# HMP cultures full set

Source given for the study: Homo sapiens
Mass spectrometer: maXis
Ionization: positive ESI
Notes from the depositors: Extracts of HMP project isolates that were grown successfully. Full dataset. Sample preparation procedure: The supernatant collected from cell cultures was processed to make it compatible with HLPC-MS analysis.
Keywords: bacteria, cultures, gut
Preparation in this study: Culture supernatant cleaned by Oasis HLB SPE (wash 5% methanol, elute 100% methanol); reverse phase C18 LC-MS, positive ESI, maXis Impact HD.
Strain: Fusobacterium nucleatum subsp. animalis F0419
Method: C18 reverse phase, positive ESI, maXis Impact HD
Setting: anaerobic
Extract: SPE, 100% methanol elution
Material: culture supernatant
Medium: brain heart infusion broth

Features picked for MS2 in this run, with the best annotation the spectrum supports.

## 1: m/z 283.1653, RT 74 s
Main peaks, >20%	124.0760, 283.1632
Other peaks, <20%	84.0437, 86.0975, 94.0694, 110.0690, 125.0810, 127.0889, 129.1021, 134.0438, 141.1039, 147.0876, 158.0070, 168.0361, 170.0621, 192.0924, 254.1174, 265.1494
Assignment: Ion formula C14H23N2O4+; adduct and structure open. Likely class: Carboxylic acids and derivatives. Confidence 0.94.
Annotated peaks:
  84.0437 C4H6NO+
  124.0760 C7H10NO+
  129.1021 C6H13N2O+
  134.0438 C4H8NO4+
  283.1632 precursor

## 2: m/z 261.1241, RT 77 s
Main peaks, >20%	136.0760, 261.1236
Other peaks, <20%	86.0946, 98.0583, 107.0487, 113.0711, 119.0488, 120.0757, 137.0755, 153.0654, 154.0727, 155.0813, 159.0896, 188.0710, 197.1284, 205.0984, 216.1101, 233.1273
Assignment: [M+H]+ of C14H16N2O3: cyclo(tyrosyl-prolyl), O=C1NC(Cc2ccc(O)cc2)C(=O)N2CCCC12, or an isomer much like it. Likely class: Carboxylic acids and derivatives. Confidence 0.92.
Candidates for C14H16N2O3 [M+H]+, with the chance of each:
  cyclo(tyrosyl-prolyl), O=C1NC(Cc2ccc(O)cc2)C(=O)N2CCCC12 (0.92)
  not listed (0.08)
Annotated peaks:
  107.0487 C7H7O+
  113.0711 C5H9N2O+
  119.0488 C8H7O+
  136.0760 C8H10NO+
  153.0654 C7H9N2O2+
  154.0727 C7H10N2O2+•
  155.0813 C7H11N2O2+
  188.0710 C11H10NO2+ (C3H7NO lost)
  233.1273 C13H17N2O2+ (CO lost)
  261.1236 precursor

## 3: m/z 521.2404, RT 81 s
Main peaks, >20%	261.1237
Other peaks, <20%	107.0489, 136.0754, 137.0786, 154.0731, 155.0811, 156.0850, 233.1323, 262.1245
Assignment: Ion formula C28H33N4O6+; adduct and structure open. Likely class: Carboxylic acids and derivatives. Confidence 1.00.
Annotated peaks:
  107.0489 C7H7O+
  136.0754 C8H10NO+
  155.0811 C7H11N2O2+
  261.1237 C14H17N2O3+

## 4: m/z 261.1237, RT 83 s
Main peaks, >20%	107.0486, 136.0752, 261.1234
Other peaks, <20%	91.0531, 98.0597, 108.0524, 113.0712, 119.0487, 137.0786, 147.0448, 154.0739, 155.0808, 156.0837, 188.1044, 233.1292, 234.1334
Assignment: [M+H]+ of C14H16N2O3. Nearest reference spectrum cyclo(tyrosyl-prolyl), Oc1ccc(CC2N=C(O)C3CCCN3C2=O)cc1; the fit is partial, so an isomer is as likely. Compound class: Carboxylic acids and derivatives.
Annotated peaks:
  98.0597 C5H8NO+
  107.0486 C7H7O+
  113.0712 C5H9N2O+
  119.0487 C8H7O+
  136.0752 C8H10NO+
  147.0448 C9H7O2+
  154.0739 C7H10N2O2+•
  155.0808 C7H11N2O2+
  233.1292 C13H17N2O2+ (CO lost)
  261.1234 precursor

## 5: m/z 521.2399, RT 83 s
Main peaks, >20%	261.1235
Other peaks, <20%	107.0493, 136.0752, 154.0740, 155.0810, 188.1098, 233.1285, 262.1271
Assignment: Ion formula C28H33N4O6+; adduct and structure open. Likely class: Carboxylic acids and derivatives. Confidence 1.00.
Annotated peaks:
  107.0493 C7H7O+
  136.0752 C8H10NO+
  155.0810 C7H11N2O2+
  261.1235 C14H17N2O3+

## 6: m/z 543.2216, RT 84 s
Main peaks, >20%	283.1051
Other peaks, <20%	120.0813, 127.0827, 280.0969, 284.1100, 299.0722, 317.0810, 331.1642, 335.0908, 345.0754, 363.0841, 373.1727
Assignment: Ion formula C28H32N4NaO6+; adduct and structure open. Likely class: Carboxylic acids and derivatives. Confidence 0.98.
Annotated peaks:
  280.0969 C17H14NO3+
  283.1051 C14H16N2NaO3+
  317.0810 C20H13O4+
  345.0754 C21H13O5+
  373.1727 C18H26N2NaO5+

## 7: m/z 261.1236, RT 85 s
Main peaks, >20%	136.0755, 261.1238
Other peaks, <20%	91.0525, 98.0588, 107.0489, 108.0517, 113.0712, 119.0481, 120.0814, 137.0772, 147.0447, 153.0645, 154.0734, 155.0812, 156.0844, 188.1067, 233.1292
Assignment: Tentative: cyclo(tyrosyl-prolyl) (C14H16N2O3, [M+H]+), O=C1C(Cc2ccc(O)cc2)N=C(O)C2CCCN12, or a close isomer. Belongs to Organic acids and derivatives / Carboxylic acids and derivatives.
Annotated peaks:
  107.0489 C7H7O+
  113.0712 C5H9N2O+
  119.0481 C8H7O+
  136.0755 C8H10NO+
  147.0447 C9H7O2+
  154.0734 C7H10N2O2+•
  155.0812 C7H11N2O2+
  188.1067 C12H14NO+ (C2H3NO2 lost)
  233.1292 C13H17N2O2+ (CO lost)
  261.1238 precursor

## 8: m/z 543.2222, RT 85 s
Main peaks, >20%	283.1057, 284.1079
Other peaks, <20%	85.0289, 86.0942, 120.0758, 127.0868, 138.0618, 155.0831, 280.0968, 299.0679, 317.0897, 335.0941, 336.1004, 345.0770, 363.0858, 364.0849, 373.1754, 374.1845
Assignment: Ion formula C28H32N4NaO6+; adduct and structure open. Likely class: Carboxylic acids and derivatives. Confidence 0.98.
Annotated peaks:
  280.0968 C17H14NO3+
  299.0679 C18H12NaO3+
  335.0941 C12H16N4NaO6+
  363.0858 C21H15O6+

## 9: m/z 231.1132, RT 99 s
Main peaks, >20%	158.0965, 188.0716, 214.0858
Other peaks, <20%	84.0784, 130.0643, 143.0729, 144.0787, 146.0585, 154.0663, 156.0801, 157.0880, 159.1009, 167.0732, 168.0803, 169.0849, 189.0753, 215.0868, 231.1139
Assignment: Level 2: Tetrahydroharman-3-carboxylic acid | C13H14N2O2 | [M+H]+ | CC1NC(C(=O)O)Cc2c1[nH]c1ccccc21. Class: Harmala alkaloids.
Annotated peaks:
  130.0643 C9H8N+ indolylmethyl (quinolinium)
  143.0729 C10H9N+•
  156.0801 C11H10N+ (C2H5NO2 lost)
  158.0965 C11H12N+ (C2H3NO2 lost)
  168.0803 C12H10N+ (CH5NO2 lost)
  214.0858 C13H12NO2+ (NH3 lost)
  231.1139 precursor

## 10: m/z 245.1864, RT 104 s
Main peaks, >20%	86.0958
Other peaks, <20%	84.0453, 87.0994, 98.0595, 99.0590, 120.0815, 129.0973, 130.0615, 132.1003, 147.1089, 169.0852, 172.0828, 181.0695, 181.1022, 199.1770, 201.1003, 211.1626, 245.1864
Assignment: C12H25N2O3+; most likely C12H24N2O3 as [M+H]+. No structure assigned. Likely class: Carboxylic acids and derivatives. Confidence 0.91.
Candidates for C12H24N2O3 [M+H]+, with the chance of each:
  Leucylleucine, CC(C)CC(N)C(=O)NC(CC(C)C)C(=O)O (0.30)
  H-Leu-Ile-OH, CCC(C)C(NC(=O)C(N)CC(C)C)C(=O)O (0.15)
  H-Ile-Leu-OH, CCC(C)C(N)C(=O)NC(CC(C)C)C(=O)O (0.07)
  not listed (0.48)
Annotated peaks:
  86.0958 C5H12N+
  98.0595 C5H8NO+
  245.1864 precursor

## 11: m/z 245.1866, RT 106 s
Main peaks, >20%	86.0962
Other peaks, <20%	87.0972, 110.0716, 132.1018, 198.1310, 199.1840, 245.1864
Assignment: C12H24N2O3, seen as [M+H]+. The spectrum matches Leucylleucine, CC(C)CC(N)C(=O)NC(CC(C)C)C(=O)O (MSI level 2). The spectrum does not separate it from H-Leu-Ile-OH (CCC(C)C(NC(=O)C(N)CC(C)C)C(=O)O). Belongs to Carboxylic acids and derivatives.
Annotated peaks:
  86.0962 C5H12N+
  132.1018 C6H14NO2+
  245.1864 precursor

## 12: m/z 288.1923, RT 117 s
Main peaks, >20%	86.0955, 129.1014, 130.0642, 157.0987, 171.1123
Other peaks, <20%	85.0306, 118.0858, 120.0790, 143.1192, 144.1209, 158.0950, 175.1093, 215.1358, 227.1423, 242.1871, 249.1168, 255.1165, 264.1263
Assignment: C13H26N3O4+; most likely C13H25N3O4 as [M+H]+. No structure assigned. Confidence 0.94.
Candidates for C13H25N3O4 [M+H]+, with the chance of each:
  Gly-Val-Leu, CC(C)CC(NC(=O)C(NC(=O)CN)C(C)C)C(=O)O (0.10)
  Gly-Leu-Val, CC(C)CC(NC(=O)CN)C(=O)NC(C(=O)O)C(C)C (0.08)
  Leu-Gly-Val, CC(C)CC(N)C(=O)NCC(=O)NC(C(=O)O)C(C)C (0.07)
  Gly-Ile-Val, CCC(C)C(NC(=O)CN)C(=O)NC(C(=O)O)C(C)C (0.06)
  Gly-Val-Ile, CCC(C)C(NC(=O)C(NC(=O)CN)C(C)C)C(=O)O (0.05)
  not listed (0.64)
Annotated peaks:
  86.0955 C5H12N+
  118.0858 C5H12NO2+
  129.1014 C6H13N2O+
  130.0642 C9H8N+
  171.1123 C8H15N2O2+
  175.1093 C10H13N3+•
  242.1871 C12H24N3O2+ (CH2O2 lost)

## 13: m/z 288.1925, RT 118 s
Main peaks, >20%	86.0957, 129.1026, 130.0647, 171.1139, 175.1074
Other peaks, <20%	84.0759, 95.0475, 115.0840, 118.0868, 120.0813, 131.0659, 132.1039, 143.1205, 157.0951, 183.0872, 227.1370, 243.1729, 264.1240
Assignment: C13H26N3O4+; most likely C13H25N3O4 as [M+H]+. No structure assigned. Confidence 0.96.
Candidates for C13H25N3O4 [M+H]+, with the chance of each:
  Gly-Val-Leu, CC(C)CC(NC(=O)C(NC(=O)CN)C(C)C)C(=O)O (0.10)
  Gly-Leu-Val, CC(C)CC(NC(=O)CN)C(=O)NC(C(=O)O)C(C)C (0.08)
  Leu-Gly-Val, CC(C)CC(N)C(=O)NCC(=O)NC(C(=O)O)C(C)C (0.07)
  Gly-Ile-Val, CCC(C)C(NC(=O)CN)C(=O)NC(C(=O)O)C(C)C (0.06)
  Gly-Val-Ile, CCC(C)C(NC(=O)C(NC(=O)CN)C(C)C)C(=O)O (0.05)
  not listed (0.64)
Annotated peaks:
  86.0957 C5H12N+
  118.0868 C5H12NO2+
  129.1026 C6H13N2O+
  130.0647 C9H8N+
  175.1074 C7H15N2O3+

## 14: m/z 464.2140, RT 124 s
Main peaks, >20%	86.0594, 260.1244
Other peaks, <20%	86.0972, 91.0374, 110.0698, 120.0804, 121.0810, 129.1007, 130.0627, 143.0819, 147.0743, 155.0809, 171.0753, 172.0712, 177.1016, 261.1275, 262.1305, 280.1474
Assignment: C21H30N5O7+; most likely C21H29N5O7 as [M+H]+. No structure assigned. Likely class: Carboxylic acids and derivatives. Confidence 0.94.
Candidates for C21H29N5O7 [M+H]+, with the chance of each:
  CC(NC(=O)CNC(=O)C1CC(O)CN1C(=O)C(Cc1ccccc1)NC(=O)CN)C(=O)O (in silico) (0.22)
  not listed (0.78)
Annotated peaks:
  86.0594 C4H8NO+
  143.0819 C6H11N2O2+
  155.0809 C7H11N2O2+
  171.0753 C7H11N2O3+
  177.1016 C10H13N2O+
  260.1244 C10H18N3O5+

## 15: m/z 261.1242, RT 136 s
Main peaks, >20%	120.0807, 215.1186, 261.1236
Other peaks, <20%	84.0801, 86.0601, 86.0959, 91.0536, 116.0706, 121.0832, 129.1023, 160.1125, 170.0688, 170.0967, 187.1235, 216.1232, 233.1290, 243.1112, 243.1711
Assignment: Ion formula C14H17N2O3+; adduct and structure open. Likely class: Carboxylic acids and derivatives. Confidence 1.00.
Annotated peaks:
  84.0801 C5H10N+
  86.0601 C4H8NO+
  86.0959 C5H12N+
  116.0706 C5H10NO2+
  129.1023 C6H13N2O+
  160.1125 C11H14N+
  170.0688 C7H10N2O3+•
  170.0967 C12H12N+ (C2H5NO3 lost)
  187.1235 C12H15N2+ (C2H2O3 lost)
  215.1186 C13H15N2O+ (CH2O2 lost)
  233.1290 C13H17N2O2+ (CO lost)
  243.1112 C14H15N2O2+ (H2O lost)
  261.1236 precursor

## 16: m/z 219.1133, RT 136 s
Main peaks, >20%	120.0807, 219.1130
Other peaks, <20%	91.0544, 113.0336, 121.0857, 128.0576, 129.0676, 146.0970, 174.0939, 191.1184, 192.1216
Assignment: Ion formula C12H15N2O2+; adduct and structure open. Likely class: Carboxylic acids and derivatives. Confidence 1.00.
Candidates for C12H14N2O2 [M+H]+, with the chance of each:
  Cyclo(L-Phe-Ala), CC1NC(=O)C(Cc2ccccc2)NC1=O (0.46)
  not listed (0.54)
Annotated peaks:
  146.0970 C10H12N+ (C2H3NO2 lost)
  191.1184 C11H15N2O+ (CO lost)
  219.1130 precursor

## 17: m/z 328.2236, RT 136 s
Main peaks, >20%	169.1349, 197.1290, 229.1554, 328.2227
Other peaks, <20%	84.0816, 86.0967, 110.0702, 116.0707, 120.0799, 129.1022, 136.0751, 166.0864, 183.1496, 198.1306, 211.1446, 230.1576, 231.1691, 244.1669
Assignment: C16H30N3O4+; most likely C16H29N3O4 as [M+H]+. No structure assigned. Likely class: Carboxylic acids and derivatives. Confidence 0.99.
Candidates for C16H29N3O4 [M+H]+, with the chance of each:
  Diprotin B, CC(C)CC(NC(=O)C1CCCN1C(=O)C(N)C(C)C)C(=O)O (0.44)
  CCC(C)C(NC(=O)C1CCCN1C(=O)C(N)C(C)C)C(=O)O (0.30)
  not listed (0.26)
Annotated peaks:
  84.0816 C5H10N+
  86.0967 C5H12N+
  129.1022 C6H13N2O+
  136.0751 C8H10NO+
  183.1496 C10H19N2O+
  197.1290 C10H17N2O2+
  211.1446 C11H19N2O2+
  229.1554 C11H21N2O3+ (C5H9NO lost)
  231.1691 C11H23N2O3+ (C5H7NO lost)
  328.2227 precursor

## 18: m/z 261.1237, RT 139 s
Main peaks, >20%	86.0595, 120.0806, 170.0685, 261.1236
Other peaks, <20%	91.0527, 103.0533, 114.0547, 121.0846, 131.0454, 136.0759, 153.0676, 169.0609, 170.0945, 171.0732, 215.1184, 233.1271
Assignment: C14H16N2O3, [M+H]+: cyclo(Phe-4-Hyp) or an isomer (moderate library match). O=C1NC(Cc2ccccc2)C(=O)N2CC(O)CC12. (Carboxylic acids and derivatives).
Annotated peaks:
  103.0533 C8H7+
  114.0547 C5H8NO2+
  131.0454 C4H7N2O3+
  170.0685 C7H10N2O3+•
  215.1184 C13H15N2O+ (CH2O2 lost)
  233.1271 C13H17N2O2+ (CO lost)
  261.1236 precursor

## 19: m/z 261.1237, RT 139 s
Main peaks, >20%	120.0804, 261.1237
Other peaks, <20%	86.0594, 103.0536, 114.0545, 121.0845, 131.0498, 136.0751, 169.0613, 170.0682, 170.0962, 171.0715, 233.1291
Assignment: Formula C14H16N2O3, ion [M+H]+. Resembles cyclo(Phe-4-Hyp) (C1(=O)C(Cc2ccccc2)NC(=O)C2CC(O)CN12) but not peak for peak; possibly an isomer. Compound class: Organic acids and derivatives > Carboxylic acids and derivatives.
Annotated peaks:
  103.0536 C8H7+
  114.0545 C5H8NO2+
  131.0498 C9H7O+
  170.0682 C7H10N2O3+•
  233.1291 C13H17N2O2+ (CO lost)
  261.1237 precursor

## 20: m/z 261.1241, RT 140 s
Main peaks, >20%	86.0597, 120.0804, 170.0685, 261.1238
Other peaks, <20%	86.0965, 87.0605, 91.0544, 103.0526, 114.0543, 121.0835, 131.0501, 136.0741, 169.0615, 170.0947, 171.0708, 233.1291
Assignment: [M+H]+ of C14H16N2O3. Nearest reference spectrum cyclo(Phe-4-Hyp), O=C1NC(Cc2ccccc2)C(=O)N2CC(O)CC12; the fit is partial, so an isomer is as likely. Class: Carboxylic acids and derivatives.
Annotated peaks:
  114.0543 C5H8NO2+
  170.0685 C7H10N2O3+•
  233.1291 C13H17N2O2+ (CO lost)
  261.1238 precursor

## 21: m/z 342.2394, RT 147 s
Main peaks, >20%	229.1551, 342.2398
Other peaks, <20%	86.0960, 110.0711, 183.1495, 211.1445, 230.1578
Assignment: Neutral formula C17H31N3O4 ([M+H]+); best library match diprotin A, SMILES CCC(C)C(N)C(=O)N1CCCC1C(=O)NC(C(=O)O)C(C)CC. Regioisomers cannot be ruled out by MS2. (Organic acids and derivatives / Carboxylic acids and derivatives).
Annotated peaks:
  86.0960 C5H12N+
  183.1495 C10H19N2O+
  211.1445 C11H19N2O2+
  229.1551 C11H21N2O3+
  342.2398 precursor

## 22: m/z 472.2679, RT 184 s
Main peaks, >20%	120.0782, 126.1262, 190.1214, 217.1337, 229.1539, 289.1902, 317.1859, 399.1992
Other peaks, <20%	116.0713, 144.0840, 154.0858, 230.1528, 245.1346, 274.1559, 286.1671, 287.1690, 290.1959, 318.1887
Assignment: Not annotated.

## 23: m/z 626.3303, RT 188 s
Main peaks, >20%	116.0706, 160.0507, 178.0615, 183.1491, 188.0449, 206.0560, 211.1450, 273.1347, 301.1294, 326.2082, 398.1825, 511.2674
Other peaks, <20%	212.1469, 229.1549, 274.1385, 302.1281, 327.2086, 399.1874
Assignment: C31H44N7O7+; most likely C31H43N7O7 as [M+H]+. No structure assigned. Likely class: Carboxylic acids and derivatives. Confidence 0.96.
Annotated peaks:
  116.0706 C5H10NO2+
  160.0507 C8H6N3O+
  178.0615 C8H8N3O2+
  183.1491 C10H19N2O+
  188.0449 C9H6N3O2+
  206.0560 C9H8N3O3+
  229.1549 C11H21N2O3+
  273.1347 C14H17N4O2+
  301.1294 C15H17N4O3+
  302.1281 C19H16N3O+
  398.1825 C20H24N5O4+

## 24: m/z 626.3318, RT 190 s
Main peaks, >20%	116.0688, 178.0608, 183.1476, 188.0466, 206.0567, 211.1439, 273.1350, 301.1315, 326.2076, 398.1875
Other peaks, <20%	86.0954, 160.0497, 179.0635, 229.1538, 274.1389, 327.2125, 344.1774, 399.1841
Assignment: C31H44N7O7+; most likely C31H43N7O7 as [M+H]+. No structure assigned. Likely class: Carboxylic acids and derivatives. Confidence 0.94.
Annotated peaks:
  86.0954 C5H12N+
  160.0497 C8H6N3O+
  178.0608 C8H8N3O2+
  188.0466 C11H8O3+•
  211.1439 C11H19N2O2+
  229.1538 C11H21N2O3+
  273.1350 C14H17N4O2+

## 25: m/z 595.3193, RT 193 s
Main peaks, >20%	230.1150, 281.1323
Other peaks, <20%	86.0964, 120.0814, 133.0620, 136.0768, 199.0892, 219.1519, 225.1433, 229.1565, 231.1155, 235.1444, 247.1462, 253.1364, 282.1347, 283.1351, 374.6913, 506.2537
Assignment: No confident match or formula.

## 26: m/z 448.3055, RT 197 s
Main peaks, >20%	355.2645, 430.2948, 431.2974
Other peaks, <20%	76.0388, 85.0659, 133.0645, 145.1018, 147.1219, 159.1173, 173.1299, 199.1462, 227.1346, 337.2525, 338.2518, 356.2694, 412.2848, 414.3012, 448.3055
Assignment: C26H42NO5+; most likely C26H41NO5 as [M+H]+. No structure assigned. Likely class: Steroids and steroid derivatives. Confidence 0.90.
Annotated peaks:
  76.0388 C2H6NO2+
  133.0645 C9H9O+
  145.1018 C11H13+
  159.1173 C12H15+
  337.2525 C24H33O+
  412.2848 C26H38NO3+ (2 H2O lost)
  430.2948 C26H40NO4+ (H2O lost)
  448.3055 precursor

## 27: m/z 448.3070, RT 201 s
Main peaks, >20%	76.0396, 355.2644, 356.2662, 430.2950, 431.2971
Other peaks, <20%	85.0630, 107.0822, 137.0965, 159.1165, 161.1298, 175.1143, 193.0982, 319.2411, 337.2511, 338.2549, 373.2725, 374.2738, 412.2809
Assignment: C26H42NO5+; most likely C26H41NO5 as [M+H]+. No structure assigned. Likely class: Steroids and steroid derivatives. Confidence 0.96.
Candidates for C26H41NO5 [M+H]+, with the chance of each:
  7-oxo-glycolithocholate, CC(CCC(=O)NCC(=O)O)C1CCC2C3C(=O)CC4CC(O)CCC4(C)C3CCC12C (0.13)
  CC(CCC(=O)NCC(=O)O)C1CCC2C3CC(=O)C4CC(O)CCC4(C)C3CCC12C (in silico) (0.04)
  not listed (0.83)
Annotated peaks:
  76.0396 C2H6NO2+
  137.0965 C9H13O+
  159.1165 C12H15+
  319.2411 C24H31+
  337.2511 C24H33O+
  355.2644 C24H35O2+ (C2H7NO3 lost)
  373.2725 C24H37O3+ (C2H5NO2 lost)
  430.2950 C26H40NO4+ (H2O lost)

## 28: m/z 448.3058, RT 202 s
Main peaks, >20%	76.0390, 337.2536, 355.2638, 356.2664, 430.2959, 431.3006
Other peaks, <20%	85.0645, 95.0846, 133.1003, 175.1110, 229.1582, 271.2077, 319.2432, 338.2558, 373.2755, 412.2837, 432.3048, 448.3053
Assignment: C26H42NO5+; most likely C26H41NO5 as [M+H]+. No structure assigned. Likely class: Steroids and steroid derivatives. Confidence 0.96.
Candidates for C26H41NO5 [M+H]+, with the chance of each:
  7-oxo-glycolithocholate, CC(CCC(=O)NCC(=O)O)C1CCC2C3C(=O)CC4CC(O)CCC4(C)C3CCC12C (0.13)
  CC(CCC(=O)NCC(=O)O)C1CCC2C3CC(=O)C4CC(O)CCC4(C)C3CCC12C (in silico) (0.04)
  not listed (0.83)
Annotated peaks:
  76.0390 C2H6NO2+
  85.0645 C5H9O+
  95.0846 C7H11+
  175.1110 C12H15O+
  229.1582 C16H21O+
  337.2536 C24H33O+
  355.2638 C24H35O2+ (C2H7NO3 lost)
  412.2837 C26H38NO3+ (2 H2O lost)
  430.2959 C26H40NO4+ (H2O lost)
  448.3053 precursor

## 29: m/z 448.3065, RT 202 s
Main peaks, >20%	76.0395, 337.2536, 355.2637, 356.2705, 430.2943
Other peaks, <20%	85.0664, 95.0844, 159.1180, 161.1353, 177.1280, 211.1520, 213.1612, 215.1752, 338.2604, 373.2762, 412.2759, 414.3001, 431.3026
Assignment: Ion formula C26H42NO5+; adduct and structure open. Likely class: Steroids and steroid derivatives. Confidence 0.99.
Annotated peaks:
  76.0395 C2H6NO2+
  95.0844 C7H11+
  177.1280 C12H17O+
  337.2536 C24H33O+
  355.2637 C24H35O2+ (C2H7NO3 lost)
  356.2705 C24H36O2+•
  430.2943 C26H40NO4+ (H2O lost)
  431.3026 C26H41NO4+•
